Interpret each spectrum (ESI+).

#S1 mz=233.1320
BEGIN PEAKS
- 91.0545 <65> [C7H7+ (loss of C11H10)]
- 92.0578 <5>
- 105.0700 <32> [C8H9+ (loss of C10H8)]
- 108.0446 <3>
- 117.0699 <22> [C9H9+ (loss of C9H8)]
- 129.0698 <4> [C10H9+ (loss of C8H8)]
- 155.0852 <11> [C12H11+ (loss of C6H6)]
- 156.0111 <4>
- 178.0774 <7> [C14H10+•]
- 191.0852 <21> [C15H11+ (loss of C3H6)]
- 192.0903 <5>
- 203.0851 <11> [C16H11+ (loss of C2H6)]
- 204.0926 <11> [C16H12+•]
- 205.1006 <15> [C16H13+ (loss of C2H4)]
- 217.1004 <4> [C17H13+ (loss of CH4)]
- 218.1085 <23> [C17H14+•]
- 219.1119 <4>
- 233.1319 <100> [C18H17+ precursor]
END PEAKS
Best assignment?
Ion formula C18H17+; adduct and structure open. Estimated probability 1.00. Eluted at 24 s.

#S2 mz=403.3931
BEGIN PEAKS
- 55.0549 <27> [C4H7+]
- 57.0706 <28> [C4H9+]
- 67.0548 <41> [C5H7+]
- 69.0704 <39> [C5H9+]
- 71.0861 <18> [C5H11+]
- 79.0547 <15> [C6H7+]
- 81.0703 <78> [C6H9+]
- 83.0859 <35> [C6H11+]
- 93.0702 <29> [C7H9+]
- 95.0858 <100> [C7H11+]
- 97.1015 <33> [C7H13+]
- 107.0857 <27> [C8H11+]
- 109.1013 <56> [C8H13+]
- 111.1170 <14> [C8H15+]
- 121.1012 <25> [C9H13+]
- 123.1170 <29> [C9H15+]
- 135.1167 <25> [C10H15+]
- 149.1324 <16> [C11H17+]
END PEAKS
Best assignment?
Ion formula C28H51O+; adduct and structure open. Estimated probability 1.00. Eluted at 12 s.
Possible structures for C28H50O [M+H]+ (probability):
- CCCCCCCCCCCCCCCCCCCCCC=CC=CC=CC=O (in silico), p=8%
- not listed, p=92%

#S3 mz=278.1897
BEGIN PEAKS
- 84.0812 <13> [C5H10N+ (loss of C15H14)]
- 91.0545 <52> [C7H7+ (loss of C13H17N)]
- 105.0701 <40> [C8H9+ (loss of C12H15N)]
- 117.0699 <36> [C9H9+ (loss of C11H15N)]
- 124.0869 <8>
- 129.0699 <6> [C10H9+ (loss of C10H15N)]
- 155.0853 <11> [C12H11+ (loss of C8H13N)]
- 178.0774 <6> [C14H10+•]
- 179.0851 <7> [C14H11+ (loss of C6H13N)]
- 191.0852 <22> [C15H11+ (loss of C5H13N)]
- 203.0851 <6>
- 204.0434 <8>
- 204.0928 <5> [C16H12+•]
- 205.1008 <10> [C16H13+ (loss of C4H11N)]
- 218.1085 <12> [C17H14+•]
- 233.1319 <30> [C18H17+ (loss of C2H7N)]
- 234.1352 <5>
- 278.1895 <100> [C20H24N+ precursor]
END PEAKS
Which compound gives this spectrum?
Ion formula C20H24N+; adduct and structure open. Estimated probability 1.00. Eluted at 24 s.

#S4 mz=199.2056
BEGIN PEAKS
- 55.0550 <52> [C4H7+ (loss of C9H20O)]
- 57.0706 <43> [C4H9+ (loss of C9H18O)]
- 67.0548 <18> [C5H7+ (loss of C8H20O)]
- 69.0705 <100> [C5H9+ (loss of C8H18O)]
- 71.0497 <15> [C4H7O+ (loss of C9H20)]
- 71.0861 <15> [C5H11+ (loss of C8H16O)]
- 74.0969 <14>
- 81.0704 <33> [C6H9+ (loss of C7H18O)]
- 83.0860 <45> [C6H11+ (loss of C7H16O)]
- 93.0701 <16>
- 95.0858 <20> [C7H11+ (loss of C6H16O)]
- 97.0651 <11>
- 97.1015 <27> [C7H13+ (loss of C6H14O)]
- 107.0858 <15>
- 109.1014 <11> [C8H13+ (loss of C5H14O)]
- 111.1170 <18> [C8H15+ (loss of C5H12O)]
- 121.1012 <11>
- 163.1478 <11>
END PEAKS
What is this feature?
Ion C13H27O+, likely [M+H]+ of C13H26O; structure open. Estimated probability 0.82. Eluted at 11 s.

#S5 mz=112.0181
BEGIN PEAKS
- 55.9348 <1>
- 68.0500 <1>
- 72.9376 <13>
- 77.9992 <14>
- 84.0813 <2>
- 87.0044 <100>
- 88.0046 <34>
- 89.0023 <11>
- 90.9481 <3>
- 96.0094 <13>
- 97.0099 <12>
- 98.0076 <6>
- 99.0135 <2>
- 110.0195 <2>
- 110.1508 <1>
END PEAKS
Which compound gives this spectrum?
Unknown. Eluted at 39 s.

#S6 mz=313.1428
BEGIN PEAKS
- 55.0549 <26> [C4H7+]
- 57.0706 <37> [C4H9+]
- 67.0548 <19> [C5H7+]
- 69.0705 <35> [C5H9+]
- 71.0861 <24> [C5H11+]
- 81.0703 <38> [C6H9+]
- 83.0860 <28> [C6H11+]
- 85.1016 <11> [C6H13+]
- 91.0546 <100> [C7H7+]
- 93.0703 <14> [C7H9+]
- 95.0858 <32> [C7H11+]
- 97.1014 <21> [C7H13+]
- 105.0701 <12> [C8H9+]
- 107.0856 <16> [C8H11+]
- 109.1013 <21> [C8H13+]
- 119.0855 <13> [C9H11+ (loss of C10H10O4)]
- 121.1012 <12> [C9H13+ (loss of C10H8O4)]
- 149.0231 <31> [C8H5O3+ (loss of C11H16O)]
END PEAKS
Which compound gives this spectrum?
Ion formula C19H21O4+; adduct and structure open. Estimated probability 1.00. Eluted at 9 s.

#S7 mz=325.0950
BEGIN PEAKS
- 65.0392 <5> [C5H5+]
- 68.0500 <7> [C4H6N+]
- 92.0498 <22> [C6H6N+]
- 108.0445 <49> [C6H6NO+]
- 109.0477 <4>
- 110.0601 <7> [C6H8NO+]
- 122.0601 <9> [C7H8NO+]
- 142.0609 <39> [C5H8N3O2+ (loss of C8H9NO2S)]
- 156.0111 <52> [C6H6NO2S+ (loss of C7H11N3O2)]
- 156.0767 <5> [C6H10N3O2+ (loss of C7H7NO2S)]
- 170.0921 <18> [C7H12N3O2+ (loss of C6H5NO2S)]
- 206.8869 <4>
- 224.8978 <4>
- 231.0869 <5> [C11H11N4O2+ (loss of C2H6O2S)]
- 262.8763 <4>
- 297.0644 <9> [C11H13N4O4S+ (loss of C2H4)]
- 298.0698 <12>
- 325.0955 <100> [C13H17N4O4S+ precursor]
END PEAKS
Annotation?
Ion C13H17N4O4S+, likely [M+H]+ of C13H16N4O4S; structure open. Likely class: Benzene and substituted derivatives. Estimated probability 0.95. Eluted at 29 s.
Possible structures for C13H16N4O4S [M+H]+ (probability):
- CCOc1nc(NS(=O)(=O)c2ccc(N)cc2)cc(OC)n1 (in silico), p=9%
- CCOc1cc(NS(=O)(=O)c2ccc(N)cc2)nc(OC)n1 (in silico), p=5%
- CCOc1cc(OC)nc(NS(=O)(=O)c2ccc(N)cc2)n1 (in silico), p=3%
- not listed, p=83%

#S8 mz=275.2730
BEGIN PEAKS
- 55.0549 <27> [C4H7+]
- 57.0706 <33> [C4H9+]
- 67.0548 <47> [C5H7+]
- 69.0705 <30> [C5H9+]
- 79.0547 <31> [C6H7+ (loss of C14H28)]
- 81.0703 <82> [C6H9+ (loss of C14H26)]
- 83.0862 <21> [C6H11+ (loss of C14H24)]
- 93.0701 <47> [C7H9+ (loss of C13H26)]
- 95.0859 <100> [C7H11+ (loss of C13H24)]
- 105.0702 <19> [C8H9+ (loss of C12H26)]
- 107.0858 <44> [C8H11+ (loss of C12H24)]
- 109.1014 <51> [C8H13+ (loss of C12H22)]
- 119.0854 <21> [C9H11+ (loss of C11H24)]
- 121.1010 <40> [C9H13+ (loss of C11H22)]
- 123.1167 <29> [C9H15+ (loss of C11H20)]
- 135.1168 <39> [C10H15+ (loss of C10H20)]
- 149.1321 <24> [C11H17+ (loss of C9H18)]
- 257.2258 <20>
END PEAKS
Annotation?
Formula only (level 4): ion C20H35+; adduct uncertain. Eluted at 10 s.

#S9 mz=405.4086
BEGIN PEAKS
- 55.0550 <43> [C4H7+]
- 57.0706 <50> [C4H9+]
- 67.0548 <44> [C5H7+]
- 69.0704 <69> [C5H9+]
- 71.0861 <31> [C5H11+]
- 81.0703 <97> [C6H9+]
- 83.0859 <50> [C6H11+]
- 85.1016 <16> [C6H13+]
- 93.0702 <24> [C7H9+]
- 95.0859 <100> [C7H11+]
- 97.1014 <42> [C7H13+]
- 107.0857 <25> [C8H11+]
- 109.1014 <57> [C8H13+]
- 111.1171 <23> [C8H15+]
- 121.1013 <21> [C9H13+]
- 123.1170 <29> [C9H15+]
- 135.1167 <21> [C10H15+]
- 137.1324 <16> [C10H17+]
END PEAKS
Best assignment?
Ion formula C28H53O+; adduct and structure open. Estimated probability 0.95. Eluted at 9 s.

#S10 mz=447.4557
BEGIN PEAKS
- 55.0550 <45> [C4H7+]
- 57.0706 <59> [C4H9+]
- 67.0548 <54> [C5H7+]
- 69.0705 <71> [C5H9+]
- 71.0861 <39> [C5H11+]
- 81.0703 <100> [C6H9+]
- 83.0859 <60> [C6H11+]
- 85.1017 <20> [C6H13+]
- 91.0583 <21>
- 93.0702 <28> [C7H9+]
- 95.0858 <98> [C7H11+]
- 97.1015 <51> [C7H13+]
- 107.0857 <26> [C8H11+]
- 109.1013 <62> [C8H13+]
- 111.1169 <29> [C8H15+]
- 121.1013 <22> [C9H13+]
- 123.1168 <31> [C9H15+]
- 137.1326 <20> [C10H17+]
END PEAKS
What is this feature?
Ion formula C31H59O+; adduct and structure open. Estimated probability 0.95. Eluted at 9 s.

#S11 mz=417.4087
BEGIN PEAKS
- 55.0550 <34> [C4H7+]
- 57.0706 <30> [C4H9+]
- 67.0548 <48> [C5H7+]
- 69.0704 <53> [C5H9+]
- 71.0861 <21> [C5H11+]
- 79.0547 <19> [C6H7+]
- 81.0703 <99> [C6H9+]
- 83.0859 <37> [C6H11+]
- 93.0702 <31> [C7H9+]
- 95.0858 <100> [C7H11+]
- 97.1015 <39> [C7H13+]
- 107.0859 <23> [C8H11+]
- 109.1013 <67> [C8H13+]
- 111.1170 <17> [C8H15+]
- 121.1011 <29> [C9H13+]
- 123.1169 <31> [C9H15+]
- 135.1169 <20> [C10H15+]
- 149.1324 <18> [C11H17+]
END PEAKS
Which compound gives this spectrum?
Ion C29H53O+, likely [M+H]+ of C29H52O; structure open. Estimated probability 0.92. Eluted at 10 s.
Possible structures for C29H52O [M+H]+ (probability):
- CCC1(O)CCC2(C)C(CCC3C2CCC2(C)C(C(C)CCCC(C)C)CCC32)C1, p=16%
- Stigmastanol, CCC(CCC(C)C1CCC2C3CCC4CC(O)CCC4(C)C3CCC12C)C(C)C, p=11%
- CC(C)CCCC(C)C1CCC2C3CCC4CC(CCO)CCC4(C)C3CCC12C, p=5%
- not listed, p=68%

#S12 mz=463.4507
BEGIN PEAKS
- 55.0549 <59> [C4H7+]
- 57.0706 <84> [C4H9+]
- 67.0548 <49> [C5H7+]
- 69.0704 <100> [C5H9+]
- 71.0861 <58> [C5H11+]
- 81.0703 <95> [C6H9+]
- 83.0860 <53> [C6H11+]
- 85.1016 <33> [C6H13+]
- 93.0702 <27> [C7H9+]
- 95.0858 <92> [C7H11+]
- 97.1014 <54> [C7H13+]
- 107.0857 <24> [C8H11+]
- 109.1014 <58> [C8H13+]
- 111.1170 <38> [C8H15+]
- 121.1015 <20> [C9H13+]
- 123.1170 <28> [C9H15+]
- 137.1326 <15> [C10H17+]
- 149.1326 <16> [C11H17+]
END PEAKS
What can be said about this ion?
Tentative composition C31H59O2+. Estimated probability 0.59. Eluted at 11 s.

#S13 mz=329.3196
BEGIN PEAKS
- 55.0549 <25> [C4H7+]
- 57.0705 <30> [C4H9+]
- 67.0548 <47> [C5H7+]
- 69.0705 <40> [C5H9+]
- 81.0703 <88> [C6H9+]
- 83.0859 <26> [C6H11+]
- 93.0702 <47> [C7H9+]
- 95.0858 <100> [C7H11+]
- 105.0700 <30> [C8H9+]
- 107.0857 <38> [C8H11+]
- 109.1013 <54> [C8H13+]
- 119.0857 <24> [C9H11+]
- 121.1012 <46> [C9H13+]
- 123.1169 <28> [C9H15+]
- 133.1011 <26> [C10H13+ (loss of C14H28)]
- 135.1167 <36> [C10H15+ (loss of C14H26)]
- 149.1322 <30> [C11H17+ (loss of C13H24)]
- 329.3193 <39> [C24H41+ precursor]
END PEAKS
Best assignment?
Ion formula C24H41+; adduct and structure open. Estimated probability 0.97. Eluted at 9 s.

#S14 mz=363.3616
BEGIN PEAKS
- 55.0550 <38> [C4H7+]
- 57.0706 <53> [C4H9+]
- 67.0548 <52> [C5H7+]
- 69.0704 <63> [C5H9+]
- 71.0861 <30> [C5H11+]
- 79.0547 <19> [C6H7+]
- 81.0703 <100> [C6H9+]
- 83.0860 <48> [C6H11+]
- 85.1015 <18> [C6H13+]
- 93.0703 <24> [C7H9+]
- 95.0858 <97> [C7H11+]
- 97.1015 <47> [C7H13+]
- 107.0858 <24> [C8H11+]
- 109.1014 <64> [C8H13+]
- 121.1012 <22> [C9H13+]
- 123.1169 <32> [C9H15+]
- 135.1169 <22> [C10H15+]
- 363.3614 <18> [C25H47O+ precursor]
END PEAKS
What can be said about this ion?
Ion formula C25H47O+; adduct and structure open. Estimated probability 0.93. Eluted at 11 s.

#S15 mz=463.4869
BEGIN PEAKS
- 55.0550 <46> [C4H7+]
- 57.0706 <90> [C4H9+]
- 67.0548 <40> [C5H7+]
- 69.0704 <68> [C5H9+]
- 71.0862 <62> [C5H11+]
- 81.0703 <77> [C6H9+]
- 83.0860 <66> [C6H11+]
- 85.1016 <39> [C6H13+]
- 93.0702 <20> [C7H9+]
- 95.0859 <100> [C7H11+]
- 97.1015 <70> [C7H13+]
- 107.0858 <18> [C8H11+]
- 109.1013 <56> [C8H13+]
- 111.1169 <39> [C8H15+]
- 121.1012 <18> [C9H13+]
- 123.1168 <29> [C9H15+]
- 133.1013 <16>
- 149.1328 <15> [C11H17+]
END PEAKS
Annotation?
Tentative composition C32H63O+. Estimated probability 0.59. Eluted at 12 s.
Possible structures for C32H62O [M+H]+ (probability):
- dotriaconta-6,25-dien-16-ol, CCCCCC=CCCCCCCCCC(O)CCCCCCCCC=CCCCCCC, p=5%
- dotriaconta-7,25-dien-16-ol, CCCCCCC=CCCCCCCCCC(O)CCCCCCCC=CCCCCCC, p=4%
- dotriacont-23-en-15-one, CCCCCCCCC=CCCCCCCCC(=O)CCCCCCCCCCCCCC, p=3%
- not listed, p=88%

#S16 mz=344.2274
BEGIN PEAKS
- 74.0969 <15>
- 84.9601 <5>
- 87.0444 <5> [C4H7O2+]
- 89.0601 <100> [C4H9O2+]
- 90.0633 <4>
- 121.9659 <4>
- 133.0858 <60> [C6H13O3+]
- 134.0892 <3>
- 152.0560 <3>
- 177.1119 <18> [C8H17O4+ (loss of C6H17NO4)]
- 198.0912 <10>
- 239.1486 <3>
- 240.2322 <6>
- 266.0800 <4>
- 283.1740 <4>
- 298.1069 <4>
- 327.2005 <62> [C14H31O8+ (loss of NH3)]
- 328.2041 <10>
END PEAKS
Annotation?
[M+NH4]+ of C14H30O8: heptaethylene glycol, OCCOCCOCCOCCOCCOCCOCCO, or an isomer much like it. Estimated probability 0.95. Eluted at 21 s.
Possible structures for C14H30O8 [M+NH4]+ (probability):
- heptaethylene glycol, OCCOCCOCCOCCOCCOCCOCCO, p=46%
- not listed, p=54%

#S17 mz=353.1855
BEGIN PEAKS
- 184.1118 <6> [C13H14N+ (loss of C8H11NO3)]
- 212.1066 <14> [C14H14NO+ (loss of C7H11NO2)]
- 213.1100 <2>
- 268.0961 <100> [C16H14NO3+ (loss of C5H11N)]
- 269.0993 <17>
- 270.1025 <1>
- 286.1065 <29>
- 287.1098 <5>
- 353.1850 <11> [C21H25N2O3+ precursor]
END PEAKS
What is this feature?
Ion C21H25N2O3+, likely [M+H]+ of C21H24N2O3; structure open. Estimated probability 0.94. Eluted at 43 s.
Possible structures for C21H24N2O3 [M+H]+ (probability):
- O=C(c1cc2cc3c4c(c2oc1=O)CCCN4CCC3)N1CCCCC1, p=40%
- not listed, p=60%

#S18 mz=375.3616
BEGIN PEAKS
- 55.0550 <26> [C4H7+]
- 57.0706 <23> [C4H9+]
- 67.0548 <50> [C5H7+]
- 69.0704 <49> [C5H9+]
- 79.0547 <17> [C6H7+]
- 81.0703 <88> [C6H9+]
- 83.0860 <30> [C6H11+]
- 93.0702 <31> [C7H9+]
- 95.0858 <100> [C7H11+]
- 97.1014 <28> [C7H13+]
- 107.0856 <26> [C8H11+]
- 109.1014 <55> [C8H13+]
- 111.1169 <14> [C8H15+]
- 121.1012 <21> [C9H13+]
- 123.1169 <28> [C9H15+]
- 135.1168 <24> [C10H15+]
- 137.1323 <13> [C10H17+]
- 149.1324 <13> [C11H17+]
END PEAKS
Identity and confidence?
Ion formula C26H47O+; adduct and structure open. Estimated probability 0.93. Eluted at 11 s.

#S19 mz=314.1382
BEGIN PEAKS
- 184.1117 <8> [C13H14N+ (loss of C5H6O4)]
- 212.1065 <15> [C14H14NO+ (loss of C4H6O3)]
- 213.1100 <2>
- 268.0960 <100> [C16H14NO3+ (loss of C2H6O)]
- 269.0992 <17>
- 270.1018 <1>
- 286.1064 <18> [C16H16NO4+ (loss of C2H4)]
- 287.1096 <3>
- 314.1376 <2> [C18H20NO4+ precursor]
END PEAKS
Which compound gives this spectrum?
Ion formula C18H20NO4+; adduct and structure open. Likely class: Coumarins and derivatives. Estimated probability 1.00. Eluted at 44 s.

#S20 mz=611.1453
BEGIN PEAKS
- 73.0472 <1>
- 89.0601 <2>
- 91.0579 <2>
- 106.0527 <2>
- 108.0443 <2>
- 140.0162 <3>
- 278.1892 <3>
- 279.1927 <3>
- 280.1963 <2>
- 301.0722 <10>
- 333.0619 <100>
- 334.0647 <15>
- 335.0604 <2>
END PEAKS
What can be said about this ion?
Unknown. Eluted at 28 s.

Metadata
Instrument: Q Exactive Plus
Study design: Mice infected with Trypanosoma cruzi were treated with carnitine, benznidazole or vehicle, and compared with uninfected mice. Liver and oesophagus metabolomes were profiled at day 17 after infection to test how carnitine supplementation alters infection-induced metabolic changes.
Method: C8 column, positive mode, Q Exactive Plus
Run type: pooled QC
Data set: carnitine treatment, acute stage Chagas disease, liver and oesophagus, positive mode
